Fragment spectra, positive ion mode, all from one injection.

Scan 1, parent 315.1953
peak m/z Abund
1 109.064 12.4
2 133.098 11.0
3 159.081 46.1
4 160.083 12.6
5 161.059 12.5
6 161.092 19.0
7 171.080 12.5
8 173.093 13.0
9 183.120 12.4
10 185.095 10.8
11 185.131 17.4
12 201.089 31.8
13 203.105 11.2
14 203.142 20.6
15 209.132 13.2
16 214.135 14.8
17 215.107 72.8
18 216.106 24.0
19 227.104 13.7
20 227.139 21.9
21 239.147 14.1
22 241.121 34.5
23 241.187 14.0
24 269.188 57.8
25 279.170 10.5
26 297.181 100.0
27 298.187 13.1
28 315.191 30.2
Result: Composition C20H27O3+; not identified further. Estimated probability 0.99. Elutes at 4.3 min.
Annotated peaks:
- 109.064 = C7H9O+
- 159.081 = C11H11O+
- 161.059 = C10H9O2+
- 171.080 = C12H11O+
- 173.093 = C12H13O+
- 185.095 = C13H13O+
- 185.131 = C14H17+
- 201.089 = C13H13O2+
- 203.105 = C13H15O2+
- 203.142 = C14H19O+
- 209.132 = C16H17+
- 215.107 = C14H15O2+
- 227.104 = C15H15O2+ (C5H12O lost)
- 241.121 = C16H17O2+ (C4H10O lost)
- 269.188 = C19H25O+ (CH2O2 lost)
- 279.170 = C20H23O+ (2 H2O lost)
- 297.181 = C20H25O2+ (H2O lost)
- 315.191 = precursor

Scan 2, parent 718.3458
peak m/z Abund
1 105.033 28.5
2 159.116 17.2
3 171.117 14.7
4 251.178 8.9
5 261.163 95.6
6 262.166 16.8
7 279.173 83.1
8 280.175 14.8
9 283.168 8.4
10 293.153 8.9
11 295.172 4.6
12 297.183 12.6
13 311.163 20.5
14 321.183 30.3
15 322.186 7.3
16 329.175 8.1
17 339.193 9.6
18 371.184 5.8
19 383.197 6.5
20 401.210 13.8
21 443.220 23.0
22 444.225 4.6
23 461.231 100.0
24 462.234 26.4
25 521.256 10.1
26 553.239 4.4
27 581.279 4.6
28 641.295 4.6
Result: Ion C37H52NO13+, likely [M+NH4]+ of C37H48O13; structure open. Likely class: Prenol lipids. Estimated probability 0.96. Elutes at 4.4 min.
Annotated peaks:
- 105.033 = C7H5O+
- 159.116 = C12H15+
- 171.117 = C13H15+
- 251.178 = C19H23+
- 261.163 = C20H21+
- 279.173 = C20H23O+
- 283.168 = C19H23O2+
- 293.153 = C20H21O2+
- 295.172 = C13H27O7+
- 297.183 = C20H25O2+
- 311.163 = C20H23O3+
- 321.183 = C22H25O2+
- 329.175 = C20H25O4+
- 339.193 = C22H27O3+
- 371.184 = C22H27O5+
- 383.197 = C27H27O2+
- 401.210 = C27H29O3+
- 461.231 = C29H33O5+
- 553.239 = C31H37O9+
- 581.279 = C33H41O9+
- 641.295 = C35H45O11+ (C2H7NO2 lost)

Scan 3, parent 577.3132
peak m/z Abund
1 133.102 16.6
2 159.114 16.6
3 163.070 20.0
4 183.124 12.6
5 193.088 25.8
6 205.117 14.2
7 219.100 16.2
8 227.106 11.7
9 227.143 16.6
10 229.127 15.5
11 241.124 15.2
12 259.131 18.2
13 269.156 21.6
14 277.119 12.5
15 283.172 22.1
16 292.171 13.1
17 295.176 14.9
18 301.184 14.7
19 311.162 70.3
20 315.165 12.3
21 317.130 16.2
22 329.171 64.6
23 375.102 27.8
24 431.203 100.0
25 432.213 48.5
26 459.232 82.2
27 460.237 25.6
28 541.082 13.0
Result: Composition C30H45N2O9+; not identified further. This ion alone may not settle the call. Estimated probability 0.92. Elutes at 4.4 min.
Annotated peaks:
- 133.102 = C10H13+
- 163.070 = C5H11N2O4+
- 205.117 = C8H17N2O4+
- 219.100 = C13H15O3+
- 227.106 = C15H15O2+
- 227.143 = C16H19O+
- 241.124 = C16H17O2+
- 292.171 = C20H22NO+
- 315.165 = C12H27O9+

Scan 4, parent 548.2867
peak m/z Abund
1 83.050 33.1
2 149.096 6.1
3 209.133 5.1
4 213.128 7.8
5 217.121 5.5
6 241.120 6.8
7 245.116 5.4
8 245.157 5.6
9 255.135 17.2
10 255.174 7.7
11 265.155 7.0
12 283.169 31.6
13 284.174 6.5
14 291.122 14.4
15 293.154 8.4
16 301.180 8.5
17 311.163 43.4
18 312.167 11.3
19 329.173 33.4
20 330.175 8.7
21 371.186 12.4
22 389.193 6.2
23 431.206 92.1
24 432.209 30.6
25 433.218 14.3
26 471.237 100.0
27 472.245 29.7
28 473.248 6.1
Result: Ion C29H42NO9+, likely [M+NH4]+ of C29H38O9; structure open. Estimated probability 0.98. Elutes at 4.5 min.
Candidates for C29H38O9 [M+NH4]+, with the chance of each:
- CC=C(C)C(=O)OC1C(OC(C)=O)C(C)=CC23OC2(CC(C)C3=O)C(=O)C(C)C(OC(C)=O)C2C1C2(C)C: 0.14
- other: 0.86
Annotated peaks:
- 83.050 = C5H7O+
- 149.096 = C10H13O+
- 209.133 = C16H17+
- 213.128 = C15H17O+
- 217.121 = C14H17O2+
- 241.120 = C16H17O2+
- 245.116 = C15H17O3+
- 255.135 = C17H19O2+
- 255.174 = C18H23O+
- 265.155 = C19H21O+
- 283.169 = C19H23O2+
- 291.122 = C16H19O5+
- 293.154 = C20H21O2+
- 301.180 = C19H25O3+
- 311.163 = C20H23O3+
- 329.173 = C20H25O4+
- 371.186 = C22H27O5+
- 389.193 = C22H29O6+
- 431.206 = C24H31O7+
- 433.218 = C24H33O7+
- 471.237 = C27H35O7+ (C2H7NO2 lost)

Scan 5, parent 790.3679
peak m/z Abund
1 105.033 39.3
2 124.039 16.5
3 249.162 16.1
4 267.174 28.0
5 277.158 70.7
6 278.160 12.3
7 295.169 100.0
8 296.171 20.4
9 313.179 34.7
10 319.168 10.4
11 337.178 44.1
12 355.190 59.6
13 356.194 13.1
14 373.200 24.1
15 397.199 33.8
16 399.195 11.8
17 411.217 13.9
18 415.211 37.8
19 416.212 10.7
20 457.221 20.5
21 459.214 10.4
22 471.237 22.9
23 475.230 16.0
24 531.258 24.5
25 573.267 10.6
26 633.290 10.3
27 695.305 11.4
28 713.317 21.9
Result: Ion C40H56NO15+, likely [M+NH4]+ of C40H52O15; structure open. Estimated probability 0.98. Elutes at 4.6 min.
Annotated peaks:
- 105.033 = C7H5O+
- 249.162 = C19H21+
- 267.174 = C19H23O+
- 277.158 = C20H21O+
- 295.169 = C20H23O2+
- 313.179 = C20H25O3+
- 319.168 = C22H23O2+
- 337.178 = C22H25O3+
- 355.190 = C22H27O4+
- 373.200 = C22H29O5+
- 397.199 = C24H29O5+
- 399.195 = C27H27O3+
- 459.214 = C29H31O5+
- 475.230 = C26H35O8+
- 633.290 = C33H45O12+
- 695.305 = C38H47O12+ (C2H9NO3 lost)
- 713.317 = C38H49O13+ (C2H7NO2 lost)

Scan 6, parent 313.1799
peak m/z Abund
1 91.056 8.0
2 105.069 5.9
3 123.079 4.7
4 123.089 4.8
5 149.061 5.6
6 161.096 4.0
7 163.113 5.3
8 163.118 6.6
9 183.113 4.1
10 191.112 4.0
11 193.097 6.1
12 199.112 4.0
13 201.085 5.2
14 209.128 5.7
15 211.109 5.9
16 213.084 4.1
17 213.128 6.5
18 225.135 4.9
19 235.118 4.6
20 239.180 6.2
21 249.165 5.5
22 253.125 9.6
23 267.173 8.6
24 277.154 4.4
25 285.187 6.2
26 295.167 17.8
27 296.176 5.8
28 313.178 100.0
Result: Composition C20H25O3+; not identified further. Estimated probability 0.97. Elutes at 4.7 min.
Annotated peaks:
- 91.056 = C7H7+
- 105.069 = C8H9+
- 123.079 = C8H11O+
- 161.096 = C11H13O+
- 199.112 = C14H15O+
- 211.109 = C15H15O+
- 213.128 = C15H17O+
- 239.180 = C18H23+ (C2H2O3 lost)
- 249.165 = C19H21+ (CH2O2 + H2O lost)
- 267.173 = C19H23O+ (CH2O2 lost)
- 285.187 = C19H25O2+ (CO lost)
- 295.167 = C20H23O2+ (H2O lost)
- 313.178 = precursor

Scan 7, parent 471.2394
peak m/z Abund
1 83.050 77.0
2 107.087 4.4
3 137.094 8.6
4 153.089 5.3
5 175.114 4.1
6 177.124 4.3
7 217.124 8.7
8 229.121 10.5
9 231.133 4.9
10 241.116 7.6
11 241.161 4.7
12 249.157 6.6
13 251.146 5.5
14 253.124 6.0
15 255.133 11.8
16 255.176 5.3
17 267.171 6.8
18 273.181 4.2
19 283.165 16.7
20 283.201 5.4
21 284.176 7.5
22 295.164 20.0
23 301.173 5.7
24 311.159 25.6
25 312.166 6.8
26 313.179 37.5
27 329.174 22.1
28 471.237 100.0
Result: Composition C27H35O7+; not identified further. Estimated probability 0.98. Elutes at 4.8 min.
Annotated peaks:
- 83.050 = C5H7O+
- 137.094 = C9H13O+
- 153.089 = C9H13O2+
- 217.124 = C14H17O2+
- 229.121 = C15H17O2+
- 241.161 = C17H21O+
- 251.146 = C11H23O6+
- 253.124 = C17H17O2+
- 255.176 = C18H23O+
- 267.171 = C19H23O+
- 273.181 = C18H25O2+
- 283.165 = C19H23O2+
- 313.179 = C20H25O3+
- 329.174 = C20H25O4+
- 471.237 = precursor

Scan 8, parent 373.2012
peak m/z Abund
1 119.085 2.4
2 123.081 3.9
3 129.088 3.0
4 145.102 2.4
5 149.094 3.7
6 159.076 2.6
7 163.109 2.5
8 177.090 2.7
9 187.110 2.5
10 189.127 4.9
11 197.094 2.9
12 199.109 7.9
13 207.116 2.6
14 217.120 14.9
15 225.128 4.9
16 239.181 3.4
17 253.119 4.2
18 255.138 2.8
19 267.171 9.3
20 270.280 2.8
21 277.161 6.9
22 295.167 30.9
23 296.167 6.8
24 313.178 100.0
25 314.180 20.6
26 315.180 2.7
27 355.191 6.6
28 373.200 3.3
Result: Composition C22H29O5+; not identified further. Estimated probability 1.00. Elutes at 4.9 min.
Annotated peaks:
- 189.127 = C13H17O+
- 199.109 = C14H15O+
- 217.120 = C14H17O2+
- 225.128 = C16H17O+
- 253.119 = C17H17O2+
- 267.171 = C19H23O+
- 277.161 = C20H21O+ (C2H8O4 lost)
- 295.167 = C20H23O2+ (C2H6O3 lost)
- 313.178 = C20H25O3+ (C2H4O2 lost)
- 355.191 = C22H27O4+ (H2O lost)
- 373.200 = precursor

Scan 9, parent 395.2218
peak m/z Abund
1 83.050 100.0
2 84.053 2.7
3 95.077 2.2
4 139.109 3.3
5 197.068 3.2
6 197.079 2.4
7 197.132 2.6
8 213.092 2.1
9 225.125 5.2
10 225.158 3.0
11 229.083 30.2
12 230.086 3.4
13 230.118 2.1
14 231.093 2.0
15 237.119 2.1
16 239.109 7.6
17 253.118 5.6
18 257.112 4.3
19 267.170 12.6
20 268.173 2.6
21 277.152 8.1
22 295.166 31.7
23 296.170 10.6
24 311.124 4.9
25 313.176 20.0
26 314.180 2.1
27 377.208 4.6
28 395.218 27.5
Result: Composition C25H31O4+; not identified further. Estimated probability 1.00. Elutes at 4.9 min.
Annotated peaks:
- 83.050 = C5H7O+
- 225.125 = C16H17O+
- 229.083 = C14H13O3+
- 295.166 = C20H23O2+
- 311.124 = C19H19O4+ (C6H12 lost)
- 313.176 = C20H25O3+ (C5H6O lost)
- 377.208 = C25H29O3+ (H2O lost)
- 395.218 = precursor

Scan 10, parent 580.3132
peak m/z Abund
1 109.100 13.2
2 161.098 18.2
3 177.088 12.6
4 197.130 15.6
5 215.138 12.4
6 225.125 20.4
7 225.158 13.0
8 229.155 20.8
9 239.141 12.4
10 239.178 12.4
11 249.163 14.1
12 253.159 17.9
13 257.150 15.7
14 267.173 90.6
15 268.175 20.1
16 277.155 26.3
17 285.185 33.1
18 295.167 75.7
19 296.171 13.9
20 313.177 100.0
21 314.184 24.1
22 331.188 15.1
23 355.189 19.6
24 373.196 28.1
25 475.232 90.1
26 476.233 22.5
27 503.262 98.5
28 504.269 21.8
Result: Ion C30H46NO10+, likely [M+NH4]+ of C30H42O10; structure open. Likely class: Prenol lipids. Estimated probability 0.98. Elutes at 5.0 min.
Annotated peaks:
- 109.100 = C8H13+
- 177.088 = C11H13O2+
- 197.130 = C15H17+
- 225.125 = C16H17O+
- 239.141 = C17H19O+
- 239.178 = C18H23+
- 249.163 = C19H21+
- 253.159 = C18H21O+
- 257.150 = C17H21O2+
- 267.173 = C19H23O+
- 277.155 = C20H21O+
- 285.185 = C19H25O2+
- 295.167 = C20H23O2+
- 313.177 = C20H25O3+
- 331.188 = C20H27O4+
- 355.189 = C22H27O4+
- 373.196 = C22H29O5+
- 475.232 = C26H35O8+
- 503.262 = C28H39O8+ (C2H7NO2 lost)

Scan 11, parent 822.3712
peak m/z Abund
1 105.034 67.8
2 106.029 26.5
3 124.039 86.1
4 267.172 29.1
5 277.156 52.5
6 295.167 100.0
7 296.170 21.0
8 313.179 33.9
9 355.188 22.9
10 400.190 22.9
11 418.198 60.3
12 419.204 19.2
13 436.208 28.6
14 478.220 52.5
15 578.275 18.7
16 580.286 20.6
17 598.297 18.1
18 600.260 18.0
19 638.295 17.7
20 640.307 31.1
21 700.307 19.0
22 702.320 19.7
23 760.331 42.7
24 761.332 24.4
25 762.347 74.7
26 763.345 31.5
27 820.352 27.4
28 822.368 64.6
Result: Ion C44H56NO14+, likely [M+H]+ of C44H55NO14; structure open. Estimated probability 0.95. Elutes at 5.0 min.
Annotated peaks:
- 105.034 = C7H5O+
- 106.029 = C6H4NO+
- 124.039 = C6H6NO2+
- 267.172 = C19H23O+
- 277.156 = C20H21O+
- 295.167 = C20H23O2+
- 313.179 = C20H25O3+
- 355.188 = C22H27O4+
- 400.190 = C26H26NO3+
- 418.198 = C26H28NO4+
- 478.220 = C28H32NO6+
- 580.286 = C33H42NO8+
- 598.297 = C33H44NO9+
- 638.295 = C35H44NO10+
- 700.307 = C40H46NO10+
- 702.320 = C40H48NO10+
- 760.331 = C42H50NO12+ (C2H6O2 lost)
- 762.347 = C42H52NO12+ (C2H4O2 lost)
- 822.368 = precursor

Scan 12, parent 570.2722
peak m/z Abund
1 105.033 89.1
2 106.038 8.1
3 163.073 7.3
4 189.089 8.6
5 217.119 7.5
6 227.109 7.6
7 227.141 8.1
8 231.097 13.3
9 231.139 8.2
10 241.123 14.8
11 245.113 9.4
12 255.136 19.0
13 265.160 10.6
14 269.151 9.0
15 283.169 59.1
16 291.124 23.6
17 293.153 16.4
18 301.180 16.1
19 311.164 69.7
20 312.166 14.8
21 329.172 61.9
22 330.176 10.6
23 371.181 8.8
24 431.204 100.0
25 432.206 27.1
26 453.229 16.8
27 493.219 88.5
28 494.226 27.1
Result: Ion C31H40NO9+, likely [M+NH4]+ of C31H36O9; structure open. Likely class: Prenol lipids. Estimated probability 0.98. Elutes at 5.1 min.
Annotated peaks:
- 105.033 = C7H5O+
- 189.089 = C12H13O2+
- 227.141 = C16H19O+
- 231.139 = C15H19O2+
- 241.123 = C16H17O2+
- 255.136 = C17H19O2+
- 265.160 = C19H21O+
- 269.151 = C18H21O2+
- 283.169 = C19H23O2+
- 291.124 = C16H19O5+
- 293.153 = C20H21O2+
- 301.180 = C19H25O3+
- 311.164 = C20H23O3+
- 329.172 = C20H25O4+
- 371.181 = C22H27O5+
- 431.204 = C24H31O7+
- 453.229 = C27H33O6+
- 493.219 = C29H33O7+ (C2H7NO2 lost)

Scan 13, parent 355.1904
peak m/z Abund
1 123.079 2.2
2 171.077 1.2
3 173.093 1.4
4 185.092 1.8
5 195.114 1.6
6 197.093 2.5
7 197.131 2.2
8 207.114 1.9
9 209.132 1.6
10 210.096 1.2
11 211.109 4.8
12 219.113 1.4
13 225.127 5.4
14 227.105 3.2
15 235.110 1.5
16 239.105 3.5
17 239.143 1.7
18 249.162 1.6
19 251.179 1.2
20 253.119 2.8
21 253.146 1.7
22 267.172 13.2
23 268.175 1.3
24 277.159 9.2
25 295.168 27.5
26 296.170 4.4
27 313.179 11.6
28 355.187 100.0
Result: Composition C22H27O4+; not identified further. Estimated probability 1.00. Elutes at 5.2 min.
Annotated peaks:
- 123.079 = C8H11O+
- 197.131 = C15H17+
- 207.114 = C16H15+
- 209.132 = C16H17+
- 211.109 = C15H15O+
- 225.127 = C16H17O+
- 227.105 = C15H15O2+
- 235.110 = C17H15O+
- 239.105 = C16H15O2+
- 239.143 = C17H19O+
- 249.162 = C19H21+
- 251.179 = C19H23+
- 253.119 = C17H17O2+
- 267.172 = C19H23O+ (C3H4O3 lost)
- 277.159 = C20H21O+ (C2H6O3 lost)
- 295.168 = C20H23O2+ (C2H4O2 lost)
- 313.179 = C20H25O3+ (C2H2O lost)
- 355.187 = precursor

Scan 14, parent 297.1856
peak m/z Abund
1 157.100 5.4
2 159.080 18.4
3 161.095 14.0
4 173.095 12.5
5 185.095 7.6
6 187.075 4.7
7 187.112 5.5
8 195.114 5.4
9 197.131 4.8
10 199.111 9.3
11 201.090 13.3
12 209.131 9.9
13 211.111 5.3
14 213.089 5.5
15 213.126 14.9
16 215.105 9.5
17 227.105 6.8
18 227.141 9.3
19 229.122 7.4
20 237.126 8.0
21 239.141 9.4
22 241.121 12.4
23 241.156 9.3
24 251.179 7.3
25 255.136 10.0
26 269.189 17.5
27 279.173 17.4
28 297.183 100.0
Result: Composition C20H25O2+; not identified further. Estimated probability 0.96. Elutes at 5.2 min.
Annotated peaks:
- 157.100 = C12H13+
- 159.080 = C11H11O+
- 161.095 = C11H13O+
- 173.095 = C12H13O+
- 185.095 = C13H13O+
- 187.075 = C12H11O2+
- 187.112 = C13H15O+
- 195.114 = C15H15+
- 197.131 = C15H17+
- 199.111 = C14H15O+ (C6H10O lost)
- 201.090 = C13H13O2+ (C7H12 lost)
- 209.131 = C16H17+ (C4H8O2 lost)
- 211.111 = C15H15O+ (C5H10O lost)
- 213.089 = C14H13O2+ (C6H12 lost)
- 213.126 = C15H17O+ (C5H8O lost)
- 215.105 = C14H15O2+ (C6H10 lost)
- 227.105 = C15H15O2+ (C5H10 lost)
- 227.141 = C16H19O+ (C4H6O lost)
- 229.122 = C15H17O2+ (C5H8 lost)
- 237.126 = C17H17O+ (C3H8O lost)
- 239.141 = C17H19O+ (C3H6O lost)
- 241.121 = C16H17O2+ (C4H8 lost)
- 241.156 = C17H21O+ (C3H4O lost)
- 251.179 = C19H23+ (CH2O2 lost)
- 255.136 = C17H19O2+ (C3H6 lost)
- 269.189 = C19H25O+ (CO lost)
- 279.173 = C20H23O+ (H2O lost)
- 297.183 = precursor

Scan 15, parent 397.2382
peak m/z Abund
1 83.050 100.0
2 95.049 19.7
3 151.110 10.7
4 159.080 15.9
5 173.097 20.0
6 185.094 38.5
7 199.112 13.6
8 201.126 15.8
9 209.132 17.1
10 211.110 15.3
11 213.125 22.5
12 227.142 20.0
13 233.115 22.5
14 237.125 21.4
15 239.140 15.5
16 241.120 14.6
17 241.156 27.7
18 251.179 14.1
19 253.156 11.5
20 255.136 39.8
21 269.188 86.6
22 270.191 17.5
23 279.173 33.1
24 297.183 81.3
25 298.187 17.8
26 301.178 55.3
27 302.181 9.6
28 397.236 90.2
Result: Composition C25H33O4+; not identified further. Estimated probability 1.00. Elutes at 5.3 min.
Annotated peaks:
- 83.050 = C5H7O+
- 95.049 = C6H7O+
- 151.110 = C10H15O+
- 159.080 = C11H11O+
- 173.097 = C12H13O+
- 185.094 = C13H13O+
- 199.112 = C14H15O+
- 201.126 = C14H17O+
- 209.132 = C16H17+
- 211.110 = C15H15O+
- 213.125 = C15H17O+
- 227.142 = C16H19O+
- 233.115 = C14H17O3+
- 237.125 = C17H17O+
- 239.140 = C17H19O+
- 241.120 = C16H17O2+
- 241.156 = C17H21O+
- 251.179 = C19H23+
- 253.156 = C18H21O+
- 255.136 = C17H19O2+
- 269.188 = C19H25O+
- 279.173 = C20H23O+
- 297.183 = C20H25O2+
- 301.178 = C19H25O3+ (C6H8O lost)
- 397.236 = precursor

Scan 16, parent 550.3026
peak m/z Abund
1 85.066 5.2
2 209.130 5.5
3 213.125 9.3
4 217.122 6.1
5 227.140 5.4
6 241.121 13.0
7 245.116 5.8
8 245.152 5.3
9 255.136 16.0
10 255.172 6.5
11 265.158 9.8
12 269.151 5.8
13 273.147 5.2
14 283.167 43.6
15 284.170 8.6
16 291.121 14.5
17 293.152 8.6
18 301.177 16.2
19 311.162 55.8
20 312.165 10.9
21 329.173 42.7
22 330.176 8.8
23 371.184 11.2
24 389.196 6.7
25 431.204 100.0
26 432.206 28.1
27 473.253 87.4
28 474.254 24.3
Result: Ion C29H44NO9+, likely [M+NH4]+ of C29H40O9; structure open. Likely class: Prenol lipids. Estimated probability 1.00. Elutes at 5.3 min.
Annotated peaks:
- 85.066 = C5H9O+
- 209.130 = C16H17+
- 213.125 = C15H17O+
- 217.122 = C14H17O2+
- 227.140 = C16H19O+
- 241.121 = C16H17O2+
- 245.116 = C15H17O3+
- 245.152 = C16H21O2+
- 255.136 = C17H19O2+
- 255.172 = C18H23O+
- 265.158 = C19H21O+
- 269.151 = C18H21O2+
- 273.147 = C17H21O3+
- 283.167 = C19H23O2+
- 291.121 = C16H19O5+
- 293.152 = C20H21O2+
- 301.177 = C19H25O3+
- 311.162 = C20H23O3+
- 329.173 = C20H25O4+
- 371.184 = C22H27O5+
- 389.196 = C22H29O6+
- 431.204 = C24H31O7+
- 473.253 = C27H37O7+ (C2H7NO2 lost)

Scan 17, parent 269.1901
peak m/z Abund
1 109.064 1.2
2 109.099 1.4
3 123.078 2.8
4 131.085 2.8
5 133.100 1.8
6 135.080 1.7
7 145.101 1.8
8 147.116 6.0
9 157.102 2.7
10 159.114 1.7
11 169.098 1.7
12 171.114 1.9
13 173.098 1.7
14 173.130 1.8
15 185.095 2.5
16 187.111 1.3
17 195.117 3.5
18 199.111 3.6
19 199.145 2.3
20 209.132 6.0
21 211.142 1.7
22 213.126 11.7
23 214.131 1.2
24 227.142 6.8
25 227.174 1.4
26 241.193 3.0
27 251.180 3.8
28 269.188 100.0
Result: Tentative composition C19H25O+. Estimated probability 0.68. Elutes at 5.4 min.
Annotated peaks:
- 109.064 = C7H9O+
- 109.099 = C8H13+
- 131.085 = C10H11+
- 133.100 = C10H13+
- 135.080 = C9H11O+
- 145.101 = C11H13+
- 147.116 = C11H15+
- 157.102 = C12H13+
- 173.130 = C13H17+ (C6H8O lost)
- 185.095 = C13H13O+ (C6H12 lost)
- 187.111 = C13H15O+ (C6H10 lost)
- 195.117 = C15H15+ (C4H10O lost)
- 199.111 = C14H15O+ (C5H10 lost)
- 199.145 = C15H19+ (C4H6O lost)
- 209.132 = C16H17+ (C3H8O lost)
- 213.126 = C15H17O+ (C4H8 lost)
- 227.142 = C16H19O+ (C3H6 lost)
- 241.193 = C18H25+ (CO lost)
- 251.180 = C19H23+ (H2O lost)
- 269.188 = precursor

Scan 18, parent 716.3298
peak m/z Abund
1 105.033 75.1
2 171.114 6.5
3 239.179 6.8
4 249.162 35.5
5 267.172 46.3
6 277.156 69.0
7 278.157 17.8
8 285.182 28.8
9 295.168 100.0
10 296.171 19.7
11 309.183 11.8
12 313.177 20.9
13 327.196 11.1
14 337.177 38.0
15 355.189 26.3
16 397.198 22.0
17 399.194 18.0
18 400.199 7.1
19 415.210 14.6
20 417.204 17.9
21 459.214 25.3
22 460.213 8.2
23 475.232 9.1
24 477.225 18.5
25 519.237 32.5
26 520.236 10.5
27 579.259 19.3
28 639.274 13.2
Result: Ion C37H50NO13+, likely [M+NH4]+ of C37H46O13; structure open. Estimated probability 0.99. Elutes at 5.5 min.
Annotated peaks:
- 105.033 = C7H5O+
- 171.114 = C13H15+
- 239.179 = C18H23+
- 249.162 = C19H21+
- 267.172 = C19H23O+
- 277.156 = C20H21O+
- 285.182 = C19H25O2+
- 295.168 = C20H23O2+
- 309.183 = C21H25O2+
- 313.177 = C20H25O3+
- 327.196 = C21H27O3+
- 337.177 = C22H25O3+
- 355.189 = C22H27O4+
- 397.198 = C24H29O5+
- 399.194 = C27H27O3+
- 415.210 = C24H31O6+
- 417.204 = C27H29O4+
- 459.214 = C29H31O5+
- 477.225 = C29H33O6+
- 579.259 = C33H39O9+
- 639.274 = C35H43O11+ (C2H7NO2 lost)

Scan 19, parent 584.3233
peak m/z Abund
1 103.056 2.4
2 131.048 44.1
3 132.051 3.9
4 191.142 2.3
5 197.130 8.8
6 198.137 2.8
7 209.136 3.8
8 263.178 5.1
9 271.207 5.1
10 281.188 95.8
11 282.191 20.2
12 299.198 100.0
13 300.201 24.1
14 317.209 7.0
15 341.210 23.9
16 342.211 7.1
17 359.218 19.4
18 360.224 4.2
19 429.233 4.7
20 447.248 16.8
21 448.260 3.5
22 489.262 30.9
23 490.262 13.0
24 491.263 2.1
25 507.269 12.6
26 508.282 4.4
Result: Ion C33H46NO8+, likely [M+NH4]+ of C33H42O8; structure open. Estimated probability 0.97. Elutes at 5.5 min.
Annotated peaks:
- 131.048 = C9H7O+
- 197.130 = C15H17+
- 263.178 = C20H23+
- 271.207 = C19H27O+
- 281.188 = C20H25O+
- 299.198 = C20H27O2+
- 317.209 = C20H29O3+
- 341.210 = C22H29O3+
- 359.218 = C22H31O4+
- 447.248 = C29H35O4+
- 489.262 = C31H37O5+ (C2H9NO3 lost)
- 507.269 = C31H39O6+ (C2H7NO2 lost)

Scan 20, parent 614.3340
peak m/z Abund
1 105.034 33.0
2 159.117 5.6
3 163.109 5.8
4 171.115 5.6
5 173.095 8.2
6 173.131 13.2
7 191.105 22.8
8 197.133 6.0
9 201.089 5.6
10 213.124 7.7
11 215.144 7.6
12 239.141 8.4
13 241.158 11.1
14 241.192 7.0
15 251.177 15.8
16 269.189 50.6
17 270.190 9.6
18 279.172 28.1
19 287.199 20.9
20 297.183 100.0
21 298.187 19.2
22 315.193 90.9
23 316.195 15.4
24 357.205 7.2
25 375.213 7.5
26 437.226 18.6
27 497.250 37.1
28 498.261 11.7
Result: Ion C34H48NO9+, likely [M+NH4]+ of C34H44O9; structure open. Likely class: Prenol lipids. Estimated probability 0.95. Elutes at 5.5 min.
Annotated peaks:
- 105.034 = C7H5O+
- 159.117 = C12H15+
- 171.115 = C13H15+
- 173.095 = C12H13O+
- 173.131 = C13H17+
- 191.105 = C12H15O2+
- 197.133 = C15H17+
- 201.089 = C13H13O2+
- 213.124 = C15H17O+
- 215.144 = C15H19O+
- 239.141 = C17H19O+
- 241.158 = C17H21O+
- 241.192 = C18H25+
- 251.177 = C19H23+
- 269.189 = C19H25O+
- 279.172 = C20H23O+
- 287.199 = C19H27O2+
- 297.183 = C20H25O2+
- 315.193 = C20H27O3+
- 357.205 = C22H29O4+
- 375.213 = C22H31O5+
- 437.226 = C27H33O5+
- 497.250 = C29H37O7+
- 498.261 = C32H36NO4+

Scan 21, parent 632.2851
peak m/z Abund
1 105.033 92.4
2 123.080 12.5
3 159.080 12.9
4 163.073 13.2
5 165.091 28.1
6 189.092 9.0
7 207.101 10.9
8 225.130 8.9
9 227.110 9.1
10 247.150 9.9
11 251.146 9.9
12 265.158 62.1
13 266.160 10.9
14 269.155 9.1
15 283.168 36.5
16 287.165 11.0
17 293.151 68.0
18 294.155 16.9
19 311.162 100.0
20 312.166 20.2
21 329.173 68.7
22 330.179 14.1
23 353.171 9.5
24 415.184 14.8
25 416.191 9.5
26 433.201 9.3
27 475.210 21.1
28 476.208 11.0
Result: Ion C36H42NO9+, likely [M+NH4]+ of C36H38O9; structure open. Likely class: Prenol lipids. Estimated probability 0.98. Elutes at 5.5 min.
Annotated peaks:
- 105.033 = C7H5O+
- 123.080 = C8H11O+
- 159.080 = C11H11O+
- 163.073 = C10H11O2+
- 165.091 = C10H13O2+
- 189.092 = C12H13O2+
- 207.101 = C12H15O3+
- 225.130 = C9H21O6+
- 227.110 = C8H19O7+
- 251.146 = C11H23O6+
- 265.158 = C19H21O+
- 269.155 = C18H21O2+
- 283.168 = C19H23O2+
- 287.165 = C18H23O3+
- 293.151 = C20H21O2+
- 311.162 = C20H23O3+
- 329.173 = C20H25O4+
- 353.171 = C22H25O4+
- 416.191 = C19H30NO9+
- 433.201 = C27H29O5+
- 475.210 = C29H31O6+
- 476.208 = C28H30NO6+

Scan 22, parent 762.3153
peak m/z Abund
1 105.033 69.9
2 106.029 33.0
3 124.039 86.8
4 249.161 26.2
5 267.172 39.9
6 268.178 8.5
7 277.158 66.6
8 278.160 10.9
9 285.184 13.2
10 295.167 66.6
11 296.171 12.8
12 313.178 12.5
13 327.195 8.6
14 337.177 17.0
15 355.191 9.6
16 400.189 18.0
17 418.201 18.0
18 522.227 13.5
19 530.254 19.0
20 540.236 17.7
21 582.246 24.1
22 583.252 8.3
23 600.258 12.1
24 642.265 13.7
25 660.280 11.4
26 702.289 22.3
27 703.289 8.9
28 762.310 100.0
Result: Ion C41H48NO13+, likely [M+H]+ of C41H47NO13; structure open. Estimated probability 0.92. Elutes at 5.6 min.
Annotated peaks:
- 105.033 = C7H5O+
- 106.029 = C6H4NO+
- 124.039 = C6H6NO2+
- 249.161 = C19H21+
- 267.172 = C19H23O+
- 277.158 = C20H21O+
- 285.184 = C19H25O2+
- 295.167 = C20H23O2+
- 313.178 = C20H25O3+
- 327.195 = C21H27O3+
- 337.177 = C22H25O3+
- 400.189 = C26H26NO3+
- 418.201 = C26H28NO4+
- 582.246 = C35H36NO7+
- 600.258 = C35H38NO8+
- 642.265 = C37H40NO9+
- 660.280 = C37H42NO10+
- 702.289 = C39H44NO11+ (C2H4O2 lost)
- 762.310 = precursor

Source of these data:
Sample origin: Euphorbia peplus
Acquired on: Maxis II q-TOF
Preparation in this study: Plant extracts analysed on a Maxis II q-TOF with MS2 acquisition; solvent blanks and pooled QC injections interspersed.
Project: Various plant parts
